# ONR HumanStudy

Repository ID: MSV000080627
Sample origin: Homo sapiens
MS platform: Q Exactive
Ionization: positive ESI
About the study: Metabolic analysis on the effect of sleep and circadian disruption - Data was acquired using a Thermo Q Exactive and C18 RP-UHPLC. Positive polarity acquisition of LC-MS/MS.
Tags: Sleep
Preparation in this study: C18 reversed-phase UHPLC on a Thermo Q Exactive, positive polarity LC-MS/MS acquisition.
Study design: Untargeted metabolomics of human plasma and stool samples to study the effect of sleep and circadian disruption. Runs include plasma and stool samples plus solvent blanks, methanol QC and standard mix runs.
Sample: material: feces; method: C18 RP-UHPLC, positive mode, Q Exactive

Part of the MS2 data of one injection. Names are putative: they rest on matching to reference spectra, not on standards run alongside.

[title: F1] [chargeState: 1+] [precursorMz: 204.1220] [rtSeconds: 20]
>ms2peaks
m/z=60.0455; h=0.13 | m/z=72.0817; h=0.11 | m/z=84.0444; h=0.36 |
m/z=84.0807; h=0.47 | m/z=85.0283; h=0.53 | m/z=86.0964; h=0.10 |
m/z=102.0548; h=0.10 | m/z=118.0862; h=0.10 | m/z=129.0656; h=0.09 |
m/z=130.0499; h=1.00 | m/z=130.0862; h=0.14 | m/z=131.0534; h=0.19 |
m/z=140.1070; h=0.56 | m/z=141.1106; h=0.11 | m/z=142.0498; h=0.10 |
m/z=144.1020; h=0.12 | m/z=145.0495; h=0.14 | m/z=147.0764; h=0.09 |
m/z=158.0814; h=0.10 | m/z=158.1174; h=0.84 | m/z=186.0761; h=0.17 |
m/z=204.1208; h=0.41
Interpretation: Ion formula C9H18NO4+; adduct and structure open. Likely class: Carboxylic acids and derivatives.
Peaks: 60.0455 C2H6NO+; 72.0817 C4H10N+; 84.0444 C4H6NO+; 84.0807 C5H10N+; 85.0283 C4H5O2+; 86.0964 C5H12N+; 102.0548 C4H8NO2+; 118.0862 C5H12NO2+; 130.0499 C5H8NO3+; 130.0862 C6H12NO2+; 140.1070 C8H14NO+; 142.0498 C6H8NO3+; 144.1020 C7H14NO2+; 145.0495 C6H9O4+; 158.0814 C7H12NO3+; 158.1174 C8H16NO2+; 204.1208 C9H18NO4+ (precursor)

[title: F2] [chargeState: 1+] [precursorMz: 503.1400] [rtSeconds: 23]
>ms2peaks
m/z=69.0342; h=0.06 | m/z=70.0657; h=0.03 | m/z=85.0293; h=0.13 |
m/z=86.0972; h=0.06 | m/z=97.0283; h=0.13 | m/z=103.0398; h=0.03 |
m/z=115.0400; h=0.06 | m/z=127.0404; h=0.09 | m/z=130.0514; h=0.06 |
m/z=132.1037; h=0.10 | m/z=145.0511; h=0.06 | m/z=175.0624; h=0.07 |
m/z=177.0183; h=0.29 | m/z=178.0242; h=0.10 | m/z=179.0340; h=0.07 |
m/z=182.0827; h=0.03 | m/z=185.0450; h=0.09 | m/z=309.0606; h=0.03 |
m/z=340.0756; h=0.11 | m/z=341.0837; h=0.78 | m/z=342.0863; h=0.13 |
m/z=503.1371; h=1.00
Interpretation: Ion C19H28NaO14+, likely [M+Na]+ of C19H28O14; structure open.
Peaks: 69.0342 C4H5O+; 85.0293 C4H5O2+; 97.0283 C5H5O2+; 115.0400 C5H7O3+; 177.0183 C9H5O4+; 179.0340 C9H7O4+; 185.0450 C8H9O5+; 341.0837 C13H18NaO9+; 503.1371 C19H28NaO14+ (precursor)
Chance of each structure for C19H28O14 [M+Na]+: COc1cc(O)cc(OC2OC(CO)C(O)C(O)C2O)c1OC1OC(CO)C(O)C(O)C1O (in silico) 0.11; COc1c(OC2OC(CO)C(O)C(O)C2O)ccc(OC2OC(CO)C(O)C(O)C2O)c1O (in silico) 0.04; COc1cc(OC2OC(CO)C(O)C(O)C2O)cc(O)c1OC1OC(CO)C(O)C(O)C1O (in silico) 0.04; other 0.81

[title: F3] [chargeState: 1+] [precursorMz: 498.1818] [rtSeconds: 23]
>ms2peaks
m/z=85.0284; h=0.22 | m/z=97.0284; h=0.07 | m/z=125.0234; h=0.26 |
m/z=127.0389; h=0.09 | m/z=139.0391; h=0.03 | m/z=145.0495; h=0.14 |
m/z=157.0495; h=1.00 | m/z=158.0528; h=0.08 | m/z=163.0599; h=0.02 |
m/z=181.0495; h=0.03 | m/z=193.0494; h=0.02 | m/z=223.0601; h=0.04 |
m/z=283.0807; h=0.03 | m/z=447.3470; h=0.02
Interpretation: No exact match. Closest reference: Orcinol gentiobioside, Cc1cc(O)cc(OC2OC(COC3OC(CO)C(O)C(O)C3O)C(O)C(O)C2O)c1 ([M+NH4]+ 466.1919), shifted by +31.9898 (+O2). So [M+NH4]+ of C19H28O14. The formula is firmer than the structure.
Peaks: 85.0284 C4H5O2+; 97.0284 C5H5O2+; 127.0389 C6H7O3+; 139.0391 C7H7O3+; 145.0495 C6H9O4+; 157.0495 C7H9O4+; 163.0599 C6H11O5+; 181.0495 C9H9O4+; 223.0601 C11H11O5+

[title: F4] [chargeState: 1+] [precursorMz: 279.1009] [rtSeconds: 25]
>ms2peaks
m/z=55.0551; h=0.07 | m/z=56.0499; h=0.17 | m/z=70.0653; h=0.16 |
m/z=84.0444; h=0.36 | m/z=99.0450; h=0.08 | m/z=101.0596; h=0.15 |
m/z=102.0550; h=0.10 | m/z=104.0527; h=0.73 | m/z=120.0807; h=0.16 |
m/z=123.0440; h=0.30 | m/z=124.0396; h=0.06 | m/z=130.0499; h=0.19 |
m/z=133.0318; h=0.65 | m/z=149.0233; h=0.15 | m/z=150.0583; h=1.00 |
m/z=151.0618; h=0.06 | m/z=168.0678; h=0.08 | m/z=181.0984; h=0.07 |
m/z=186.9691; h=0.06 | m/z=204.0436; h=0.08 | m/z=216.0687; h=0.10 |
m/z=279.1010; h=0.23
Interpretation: [M+H]+ of C10H18N2O5S. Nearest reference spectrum gamma-Glutamylmethionine, C(=O)(O)C(N)CCC(=O)NC(CCSC)C(=O)O; the fit is partial, so an isomer is as likely.
Peaks: 56.0499 C3H6N+; 84.0444 C4H6NO+; 102.0550 C4H8NO2+; 104.0527 C4H10NS+; 130.0499 C5H8NO3+; 133.0318 C5H9O2S+; 150.0583 C5H12NO2S+; 168.0678 C5H14NO3S+; 216.0687 C9H14NO3S+; 279.1010 C10H19N2O5S+ (precursor)

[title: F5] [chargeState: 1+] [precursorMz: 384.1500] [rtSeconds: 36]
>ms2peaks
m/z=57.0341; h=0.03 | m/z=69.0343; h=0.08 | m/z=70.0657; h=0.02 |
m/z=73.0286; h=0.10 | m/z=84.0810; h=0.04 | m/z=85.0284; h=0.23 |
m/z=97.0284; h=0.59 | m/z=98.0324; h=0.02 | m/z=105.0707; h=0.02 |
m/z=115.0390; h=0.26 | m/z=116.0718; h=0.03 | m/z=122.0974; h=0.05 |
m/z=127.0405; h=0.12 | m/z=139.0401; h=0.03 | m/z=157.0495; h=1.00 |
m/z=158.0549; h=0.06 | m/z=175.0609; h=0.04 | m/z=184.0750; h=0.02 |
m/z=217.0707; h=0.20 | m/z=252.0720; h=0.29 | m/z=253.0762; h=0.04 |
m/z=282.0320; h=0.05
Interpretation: Ion formula C14H26NO11+; adduct and structure open.
Peaks: 69.0343 C4H5O+; 73.0286 C3H5O2+; 85.0284 C4H5O2+; 97.0284 C5H5O2+; 115.0390 C5H7O3+; 157.0495 C7H9O4+; 217.0707 C9H13O6+; 252.0720 C8H14NO8+

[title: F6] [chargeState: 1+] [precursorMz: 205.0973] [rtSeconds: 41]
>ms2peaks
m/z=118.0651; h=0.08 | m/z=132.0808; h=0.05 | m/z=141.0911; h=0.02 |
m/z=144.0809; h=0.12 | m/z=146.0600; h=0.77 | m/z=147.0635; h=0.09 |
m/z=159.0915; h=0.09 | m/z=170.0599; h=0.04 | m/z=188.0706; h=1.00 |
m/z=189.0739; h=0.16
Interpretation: Putatively Tryptophan (C11H12N2O2, [M+H]+): C(c1c[nH]c2ccccc12)C(N)C(=O)O The isomer O=C(O)CNCc1c[nH]c2ccccc12 fits about as well.
Peaks: 118.0651 C8H8N+; 132.0808 C9H10N+; 144.0809 C10H10N+; 146.0600 C9H8NO+; 159.0915 C10H11N2+; 170.0599 C11H8NO+; 188.0706 C11H10NO2+

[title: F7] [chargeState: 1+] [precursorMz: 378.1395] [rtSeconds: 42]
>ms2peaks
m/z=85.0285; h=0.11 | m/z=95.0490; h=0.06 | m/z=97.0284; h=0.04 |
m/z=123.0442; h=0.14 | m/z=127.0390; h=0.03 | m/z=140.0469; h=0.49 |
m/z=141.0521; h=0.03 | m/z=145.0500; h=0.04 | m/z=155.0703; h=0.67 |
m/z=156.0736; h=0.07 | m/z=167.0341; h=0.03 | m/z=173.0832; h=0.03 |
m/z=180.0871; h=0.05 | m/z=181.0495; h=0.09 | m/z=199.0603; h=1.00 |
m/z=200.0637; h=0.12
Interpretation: [M+NH4]+ of C15H20O10: Glucosyringic acid, COc1cc(C(=O)O)cc(OC)c1OC1OC(CO)C(O)C(O)C1O, or an isomer much like it.
Peaks: 85.0285 C4H5O2+; 95.0490 C6H7O+; 97.0284 C5H5O2+; 123.0442 C7H7O2+; 155.0703 C8H11O3+; 180.0871 C6H14NO5+; 181.0495 C9H9O4+; 199.0603 C9H11O5+
Chance of each structure for C15H20O10 [M+NH4]+: Glucosyringic acid, COc1cc(C(=O)O)cc(OC)c1OC1OC(CO)C(O)C(O)C1O 0.40; Benzoic acid + 1O, 2MeO, O-Hex, COc1cc(C(=O)OC2OC(CO)C(O)C(O)C2O)cc(OC)c1O 0.12; other 0.48

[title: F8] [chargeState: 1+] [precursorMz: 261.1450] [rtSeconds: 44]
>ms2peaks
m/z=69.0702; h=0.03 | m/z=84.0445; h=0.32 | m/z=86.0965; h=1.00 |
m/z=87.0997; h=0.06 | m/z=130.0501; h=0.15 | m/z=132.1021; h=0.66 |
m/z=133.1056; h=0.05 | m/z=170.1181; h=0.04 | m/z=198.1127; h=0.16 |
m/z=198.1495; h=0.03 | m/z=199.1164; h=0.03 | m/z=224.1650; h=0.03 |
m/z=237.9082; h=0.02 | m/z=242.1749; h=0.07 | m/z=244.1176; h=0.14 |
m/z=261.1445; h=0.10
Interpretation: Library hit: gamma-Glutamylleucine; C11H20N2O5; [M+H]+; CC(C)CC(NC(=O)CCC(N)C(=O)O)C(=O)O. No standard was run, so an isomer is possible.
Peaks: 84.0445 C4H6NO+; 86.0965 C5H12N+; 130.0501 C5H8NO3+; 132.1021 C6H14NO2+; 170.1181 C9H16NO2+; 198.1127 C10H16NO3+; 244.1176 C11H18NO5+; 261.1445 C11H21N2O5+ (precursor)

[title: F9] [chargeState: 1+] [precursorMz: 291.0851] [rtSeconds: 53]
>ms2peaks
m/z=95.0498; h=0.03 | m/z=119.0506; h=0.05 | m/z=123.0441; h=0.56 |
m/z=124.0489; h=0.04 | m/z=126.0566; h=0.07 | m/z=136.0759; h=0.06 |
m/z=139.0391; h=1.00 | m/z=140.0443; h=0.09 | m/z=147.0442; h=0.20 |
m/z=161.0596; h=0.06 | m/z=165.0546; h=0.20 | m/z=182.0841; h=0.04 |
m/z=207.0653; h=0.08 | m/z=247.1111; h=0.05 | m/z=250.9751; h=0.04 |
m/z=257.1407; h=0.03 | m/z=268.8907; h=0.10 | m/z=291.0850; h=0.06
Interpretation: Putatively epicatechin (C15H14O6, [M+H]+): Oc1cc(O)c2c(c1)OC(c1ccc(O)c(O)c1)C(O)C2 The spectrum does not separate it from 3`,4,4`,5,7-Pentahydroxyflavan (Oc1cc(O)c2c(c1)OC(c1ccc(O)c(O)c1)CC2O).
Peaks: 95.0498 C6H7O+; 123.0441 C7H7O2+; 139.0391 C7H7O3+; 147.0442 C9H7O2+; 161.0596 C10H9O2+; 165.0546 C9H9O3+; 207.0653 C11H11O4+; 291.0850 C15H15O6+ (precursor)

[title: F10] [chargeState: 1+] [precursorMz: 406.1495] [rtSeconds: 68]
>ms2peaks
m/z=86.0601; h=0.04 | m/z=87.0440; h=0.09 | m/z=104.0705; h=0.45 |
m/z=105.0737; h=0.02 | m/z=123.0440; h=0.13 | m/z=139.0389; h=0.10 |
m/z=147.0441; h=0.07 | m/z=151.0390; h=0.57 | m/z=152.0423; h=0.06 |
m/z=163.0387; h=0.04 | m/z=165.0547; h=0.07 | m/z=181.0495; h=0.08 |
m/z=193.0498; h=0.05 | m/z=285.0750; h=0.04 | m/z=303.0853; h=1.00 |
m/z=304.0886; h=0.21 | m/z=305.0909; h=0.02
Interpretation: Ion C20H24NO8+, likely [M+H]+ of C20H23NO8; structure open.
Peaks: 87.0440 C4H7O2+; 104.0705 C4H10NO2+; 123.0440 C7H7O2+; 139.0389 C7H7O3+; 147.0441 C9H7O2+; 151.0390 C8H7O3+; 165.0547 C9H9O3+; 181.0495 C9H9O4+; 193.0498 C10H9O4+; 285.0750 C16H13O5+; 303.0853 C16H15O6+
Chance of each structure for C20H23NO8 [M+H]+: O=C(O)CCCNCc1c(O)cc(O)c2c1OC(c1ccc(O)c(O)c1)C(O)C2 (in silico) 0.20; other 0.80

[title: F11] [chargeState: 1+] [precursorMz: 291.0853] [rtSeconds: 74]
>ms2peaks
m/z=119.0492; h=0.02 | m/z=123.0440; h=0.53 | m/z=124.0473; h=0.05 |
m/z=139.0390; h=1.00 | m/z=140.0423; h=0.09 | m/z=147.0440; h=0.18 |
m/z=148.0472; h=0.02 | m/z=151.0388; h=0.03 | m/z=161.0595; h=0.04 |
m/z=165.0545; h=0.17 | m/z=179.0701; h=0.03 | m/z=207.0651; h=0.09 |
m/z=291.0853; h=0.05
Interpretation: Neutral formula C15H14O6 ([M+H]+); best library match epicatechin, SMILES Oc1cc(O)c2c(c1)OC(c1ccc(O)c(O)c1)C(O)C2. Ambiguous: 3`,4,4`,5,7-Pentahydroxyflavan (Oc1cc(O)c2c(c1)OC(c1ccc(O)c(O)c1)CC2O) fits too.
Peaks: 119.0492 C8H7O+; 123.0440 C7H7O2+; 139.0390 C7H7O3+; 147.0440 C9H7O2+; 151.0388 C8H7O3+; 161.0595 C10H9O2+; 165.0545 C9H9O3+; 179.0701 C10H11O3+; 207.0651 C11H11O4+; 291.0853 C15H15O6+ (precursor)

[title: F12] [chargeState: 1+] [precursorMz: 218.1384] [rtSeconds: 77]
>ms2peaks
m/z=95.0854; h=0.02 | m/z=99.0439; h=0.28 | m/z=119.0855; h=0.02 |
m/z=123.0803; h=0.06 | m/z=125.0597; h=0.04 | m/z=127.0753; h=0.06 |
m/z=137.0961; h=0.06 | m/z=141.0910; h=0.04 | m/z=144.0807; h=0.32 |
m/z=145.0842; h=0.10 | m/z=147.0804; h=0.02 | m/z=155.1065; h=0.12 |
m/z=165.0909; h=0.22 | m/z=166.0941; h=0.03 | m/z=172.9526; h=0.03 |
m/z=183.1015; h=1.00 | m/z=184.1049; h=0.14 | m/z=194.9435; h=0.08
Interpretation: Ion C10H20NO4+, likely [M+NH4]+ of C10H16O4; structure open.
Peaks: 99.0439 C5H7O2+; 125.0597 C7H9O2+; 127.0753 C7H11O2+; 137.0961 C9H13O+; 141.0910 C8H13O2+; 155.1065 C9H15O2+; 165.0909 C10H13O2+; 183.1015 C10H15O3+
Chance of each structure for C10H16O4 [M+NH4]+: 6,9-dioxo-decanoic acid, CC(=O)CCC(=O)CCCCC(=O)O 0.44; other 0.56

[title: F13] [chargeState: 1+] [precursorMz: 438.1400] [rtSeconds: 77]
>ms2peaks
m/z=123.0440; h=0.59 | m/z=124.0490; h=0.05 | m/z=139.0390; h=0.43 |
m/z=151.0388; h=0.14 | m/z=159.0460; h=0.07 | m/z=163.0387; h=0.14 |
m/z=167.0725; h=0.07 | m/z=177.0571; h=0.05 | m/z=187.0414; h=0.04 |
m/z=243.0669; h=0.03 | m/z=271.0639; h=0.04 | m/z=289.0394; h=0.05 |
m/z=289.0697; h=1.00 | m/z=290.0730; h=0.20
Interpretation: Ion C20H24NO10+, likely [M+NH4]+ of C20H20O10; structure open.
Peaks: 123.0440 C7H7O2+; 139.0390 C7H7O3+; 151.0388 C8H7O3+; 163.0387 C9H7O3+; 271.0639 C8H15O10+; 289.0697 C15H13O6+

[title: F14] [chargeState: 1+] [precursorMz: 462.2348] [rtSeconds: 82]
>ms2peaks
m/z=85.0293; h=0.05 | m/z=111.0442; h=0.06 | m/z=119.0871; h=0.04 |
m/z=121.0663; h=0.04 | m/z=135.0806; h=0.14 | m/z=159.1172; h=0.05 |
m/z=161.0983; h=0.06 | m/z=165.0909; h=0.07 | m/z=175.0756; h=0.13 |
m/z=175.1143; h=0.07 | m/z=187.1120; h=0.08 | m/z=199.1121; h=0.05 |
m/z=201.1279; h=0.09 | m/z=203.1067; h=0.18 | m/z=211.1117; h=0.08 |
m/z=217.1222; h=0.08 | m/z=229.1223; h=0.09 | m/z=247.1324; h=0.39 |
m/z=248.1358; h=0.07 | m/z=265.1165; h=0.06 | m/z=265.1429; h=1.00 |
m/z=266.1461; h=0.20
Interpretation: Ion C21H36NO10+, likely [M+NH4]+ of C21H32O10; structure open. Likely class: Prenol lipids.
Peaks: 85.0293 C4H5O2+; 111.0442 C6H7O2+; 135.0806 C9H11O+; 159.1172 C12H15+; 165.0909 C10H13O2+; 175.0756 C11H11O2+; 187.1120 C13H15O+; 199.1121 C14H15O+; 201.1279 C14H17O+; 203.1067 C13H15O2+; 211.1117 C15H15O+; 217.1222 C14H17O2+; 229.1223 C15H17O2+; 247.1324 C15H19O3+; 265.1429 C15H21O4+
Chance of each structure for C21H32O10 [M+NH4]+: dihydrophaseic acid 4-O-glucoside, CC(C=CC1(O)C2(C)COC1(C)CC(OC1OC(CO)C(O)C(O)C1O)C2)=CC(=O)O 0.28; CC1C2(OC3OC(CO)C(O)C(O)C3O)CC34CC(=O)OC3(CC(O)C4C)C1(C)CO2 0.05; other 0.67

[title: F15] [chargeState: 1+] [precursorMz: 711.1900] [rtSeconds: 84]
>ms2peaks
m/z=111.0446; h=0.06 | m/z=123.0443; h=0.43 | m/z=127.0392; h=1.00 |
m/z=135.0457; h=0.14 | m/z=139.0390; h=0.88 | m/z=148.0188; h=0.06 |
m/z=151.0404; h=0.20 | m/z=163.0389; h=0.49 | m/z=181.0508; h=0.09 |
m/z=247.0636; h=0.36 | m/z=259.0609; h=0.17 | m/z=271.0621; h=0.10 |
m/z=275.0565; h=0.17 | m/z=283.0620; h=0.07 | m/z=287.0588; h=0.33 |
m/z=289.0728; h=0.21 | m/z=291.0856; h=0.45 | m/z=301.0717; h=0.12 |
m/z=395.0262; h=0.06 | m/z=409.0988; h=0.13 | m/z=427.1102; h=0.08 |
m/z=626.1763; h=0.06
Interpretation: Ion C35H35O16+, likely [M+H]+ of C35H34O16; structure open.
Peaks: 111.0446 C6H7O2+; 123.0443 C7H7O2+; 127.0392 C6H7O3+; 139.0390 C7H7O3+; 163.0389 C9H7O3+; 181.0508 C9H9O4+; 259.0609 C14H11O5+; 271.0621 C15H11O5+; 275.0565 C14H11O6+; 283.0620 C16H11O5+; 287.0588 C8H15O11+; 289.0728 C15H13O6+; 291.0856 C15H15O6+; 301.0717 C16H13O6+; 395.0262 C16H11O12+; 409.0988 C15H21O13+; 427.1102 C15H23O14+
Chance of each structure for C35H34O16 [M+H]+: Oc1cc(O)c2c(c1)OC(c1ccc(O)c(O)c1)C(OC1OCC(O)C(O)C1O)C2c1c(O)cc(O)c2c1OC(c1ccc(O)c(O)c1)C(O)C2 (in silico) 0.16; Oc1cc(O)c2c(c1)OC(c1ccc(O)c(O)c1)C(O)C2c1c(OC2OCC(O)C(O)C2O)cc(O)c2c1OC(c1ccc(O)c(O)c1)C(O)C2 0.06; other 0.78

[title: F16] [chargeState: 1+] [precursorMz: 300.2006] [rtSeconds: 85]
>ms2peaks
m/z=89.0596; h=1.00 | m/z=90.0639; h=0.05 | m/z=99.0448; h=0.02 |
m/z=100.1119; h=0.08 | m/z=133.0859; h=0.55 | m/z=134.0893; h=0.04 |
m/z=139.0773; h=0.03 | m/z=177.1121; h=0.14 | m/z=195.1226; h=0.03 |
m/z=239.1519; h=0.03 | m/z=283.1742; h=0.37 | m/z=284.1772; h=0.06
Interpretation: Best structure, with high confidence: Hexaethylene glycol, OCCOCCOCCOCCOCCOCCO (C12H26O7, [M+NH4]+). Likely class: Organooxygen compounds.
Peaks: 89.0596 C4H9O2+ from *CCOCCO; 133.0859 C6H13O3+ from *CCOCCOCCO; 283.1742 C12H27O7+
Chance of each structure for C12H26O7 [M+NH4]+: Hexaethylene glycol, OCCOCCOCCOCCOCCOCCO 0.93; other 0.07

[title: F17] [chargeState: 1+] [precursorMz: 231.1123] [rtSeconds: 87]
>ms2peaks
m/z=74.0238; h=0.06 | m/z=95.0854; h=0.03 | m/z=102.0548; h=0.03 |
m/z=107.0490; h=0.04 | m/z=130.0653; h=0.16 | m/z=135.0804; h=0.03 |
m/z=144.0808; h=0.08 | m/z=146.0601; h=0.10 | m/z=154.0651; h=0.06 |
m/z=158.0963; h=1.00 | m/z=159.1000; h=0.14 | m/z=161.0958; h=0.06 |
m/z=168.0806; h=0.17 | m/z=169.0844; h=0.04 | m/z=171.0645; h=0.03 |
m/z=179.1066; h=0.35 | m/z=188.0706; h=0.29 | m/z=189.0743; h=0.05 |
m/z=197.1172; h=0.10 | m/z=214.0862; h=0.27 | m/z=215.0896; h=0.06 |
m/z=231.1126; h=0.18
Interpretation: Level 3: C13H14N2O2 | [M+H]+ | Tetrahydroharman-3-carboxylic acid or isomer | CC1NC(C(=O)O)Cc2c1[nH]c1ccccc21.
Peaks: 74.0238 C2H4NO2+; 102.0548 C4H8NO2+; 130.0653 C9H8N+; 144.0808 C10H10N+; 146.0601 C9H8NO+; 154.0651 C11H8N+; 158.0963 C11H12N+; 168.0806 C12H10N+; 188.0706 C11H10NO2+; 214.0862 C13H12NO2+; 231.1126 C13H15N2O2+ (precursor)

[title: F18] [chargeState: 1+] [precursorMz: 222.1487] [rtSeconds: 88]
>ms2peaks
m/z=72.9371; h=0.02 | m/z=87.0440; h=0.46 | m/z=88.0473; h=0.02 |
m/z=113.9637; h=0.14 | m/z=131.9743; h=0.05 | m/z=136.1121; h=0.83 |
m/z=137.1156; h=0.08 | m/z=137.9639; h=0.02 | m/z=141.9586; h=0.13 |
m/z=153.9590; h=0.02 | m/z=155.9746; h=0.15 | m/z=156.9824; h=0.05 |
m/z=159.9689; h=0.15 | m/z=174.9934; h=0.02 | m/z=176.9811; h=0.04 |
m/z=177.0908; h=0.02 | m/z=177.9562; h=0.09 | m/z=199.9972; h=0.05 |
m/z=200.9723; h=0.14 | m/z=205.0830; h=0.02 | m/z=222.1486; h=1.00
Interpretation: Ion formula C13H20NO2+; adduct and structure open.
Peaks: 87.0440 C4H7O2+; 136.1121 C9H14N+; 222.1486 C13H20NO2+ (precursor)

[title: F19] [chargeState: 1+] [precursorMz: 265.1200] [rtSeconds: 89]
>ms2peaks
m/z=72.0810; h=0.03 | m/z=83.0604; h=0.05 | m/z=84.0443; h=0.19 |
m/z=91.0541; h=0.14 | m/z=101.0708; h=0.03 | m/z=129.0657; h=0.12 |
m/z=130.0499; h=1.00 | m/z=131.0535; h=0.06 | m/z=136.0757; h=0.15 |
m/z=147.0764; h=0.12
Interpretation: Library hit: Phenylacetylglutamine; C13H16N2O4; [M+H]+; NC(=O)CCC(NC(=O)Cc1ccccc1)C(=O)O.
Peaks: 83.0604 C4H7N2+; 84.0443 C4H6NO+; 91.0541 C7H7+ benzyl/tropylium; 101.0708 C4H9N2O+; 129.0657 C5H9N2O2+; 130.0499 C5H8NO3+ from *C(CCC(N)=O)C(=O)O; 136.0757 C8H10NO+ from *NC(=O)Cc1ccccc1; 147.0764 C5H11N2O3+ from *NC(CCC(N)=O)C(=O)O

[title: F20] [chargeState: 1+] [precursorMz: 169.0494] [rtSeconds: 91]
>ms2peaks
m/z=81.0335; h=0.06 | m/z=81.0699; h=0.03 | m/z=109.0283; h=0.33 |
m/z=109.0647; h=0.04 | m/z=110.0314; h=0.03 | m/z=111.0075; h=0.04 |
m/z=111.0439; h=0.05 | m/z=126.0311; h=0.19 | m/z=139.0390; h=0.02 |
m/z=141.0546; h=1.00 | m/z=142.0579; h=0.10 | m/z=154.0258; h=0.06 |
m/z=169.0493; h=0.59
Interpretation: Ion formula C8H9O4+; adduct and structure open.
Peaks: 81.0335 C5H5O+; 109.0283 C6H5O2+; 111.0075 C5H3O3+; 111.0439 C6H7O2+; 141.0546 C7H9O3+; 169.0493 C8H9O4+ (precursor)
